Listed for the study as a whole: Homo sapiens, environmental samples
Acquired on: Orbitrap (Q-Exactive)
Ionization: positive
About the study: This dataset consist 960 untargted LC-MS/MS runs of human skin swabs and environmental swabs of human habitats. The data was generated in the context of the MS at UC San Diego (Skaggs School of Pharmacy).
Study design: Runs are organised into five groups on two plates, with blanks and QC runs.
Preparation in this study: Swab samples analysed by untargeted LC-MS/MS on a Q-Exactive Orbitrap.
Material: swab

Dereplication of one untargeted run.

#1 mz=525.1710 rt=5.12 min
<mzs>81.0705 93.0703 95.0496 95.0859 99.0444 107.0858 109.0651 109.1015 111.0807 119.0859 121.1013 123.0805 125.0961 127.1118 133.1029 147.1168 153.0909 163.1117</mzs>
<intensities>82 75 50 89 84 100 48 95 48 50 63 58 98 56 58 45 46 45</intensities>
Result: Formula C23H34O11 ([M+K]+), rings plus double bonds: 7. No structure assigned.
Fragment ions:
81.0705: C6H9+
93.0703: C7H9+
95.0496: C6H7O+
95.0859: C7H11+
99.0444: C5H7O2+
107.0858: C8H11+
109.0651: C7H9O+
109.1015: C8H13+
111.0807: C7H11O+
119.0859: C9H11+
127.1118: C8H15O+
147.1168: C11H15+
153.0909: C9H13O2+
163.1117: C11H15O+

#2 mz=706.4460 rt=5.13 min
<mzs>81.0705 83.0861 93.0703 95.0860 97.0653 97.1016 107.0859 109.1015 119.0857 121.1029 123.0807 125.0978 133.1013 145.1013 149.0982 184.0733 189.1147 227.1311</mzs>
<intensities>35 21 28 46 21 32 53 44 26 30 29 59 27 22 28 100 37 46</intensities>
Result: The ion is best explained as C39H65NO8P+.
Fragment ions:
81.0705: C6H9+
83.0861: C6H11+
93.0703: C7H9+
95.0860: C7H11+
97.0653: C6H9O+
97.1016: C7H13+
107.0859: C8H11+
109.1015: C8H13+
119.0857: C9H11+
133.1013: C10H13+
145.1013: C11H13+
184.0733: C5H15NO4P+
189.1147: C12H15NO+•
227.1311: C15H17NO+•

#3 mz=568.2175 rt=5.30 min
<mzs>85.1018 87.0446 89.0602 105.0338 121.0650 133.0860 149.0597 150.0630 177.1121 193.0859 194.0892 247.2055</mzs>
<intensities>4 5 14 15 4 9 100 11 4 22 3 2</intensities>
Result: Ion C30H34NO10+, likely [M+NH4]+ of C30H30O10; structure open.
Fragment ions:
87.0446: C4H7O2+
89.0602: C4H9O2+
105.0338: C7H5O+
121.0650: C8H9O+
133.0860: C6H13O3+
149.0597: C9H9O2+
193.0859: C11H13O3+
Ranked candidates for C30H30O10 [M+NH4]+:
0.18 O=C(OCCOCCOC(=O)c1ccccc1C(=O)OCCOCCOC(=O)c1ccccc1)c1ccccc1 (in silico)
0.82 not listed

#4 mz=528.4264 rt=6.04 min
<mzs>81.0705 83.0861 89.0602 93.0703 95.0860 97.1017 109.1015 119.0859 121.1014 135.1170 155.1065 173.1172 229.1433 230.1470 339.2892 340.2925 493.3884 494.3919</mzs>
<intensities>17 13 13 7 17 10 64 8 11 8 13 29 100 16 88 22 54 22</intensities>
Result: Ion C30H58NO6+, likely [M+NH4]+ of C30H54O6; structure open. Class: Glycerolipids.
Fragment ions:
81.0705: C6H9+
83.0861: C6H11+
93.0703: C7H9+
95.0860: C7H11+
97.1017: C7H13+
109.1015: C8H13+
119.0859: C9H11+
135.1170: C10H15+
155.1065: C9H15O2+
173.1172: C9H17O3+
229.1433: C12H21O4+
339.2892: C21H39O3+
493.3884: C30H53O5+ (loss of H2O + NH3)

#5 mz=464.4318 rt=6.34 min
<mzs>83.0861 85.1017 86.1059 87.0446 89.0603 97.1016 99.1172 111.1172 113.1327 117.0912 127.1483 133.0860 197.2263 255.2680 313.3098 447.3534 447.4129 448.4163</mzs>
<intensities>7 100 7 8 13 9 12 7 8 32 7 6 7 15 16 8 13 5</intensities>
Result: Ion C26H58NO5+, likely [M+NH4]+ of C26H54O5; structure open. Class: Organooxygen compounds.
Fragment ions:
83.0861: C6H11+
85.1017: C6H13+
87.0446: C4H7O2+
97.1016: C7H13+
99.1172: C7H15+
111.1172: C8H15+
113.1327: C8H17+
117.0912: C6H13O2+
127.1483: C9H19+
197.2263: C14H29+
255.2680: C17H35O+
Ranked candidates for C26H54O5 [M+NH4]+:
0.19 CCCCCCCCCCCCCCOCC(C)OCC(C)OCC(C)OCC(C)O (in silico)
0.81 not listed
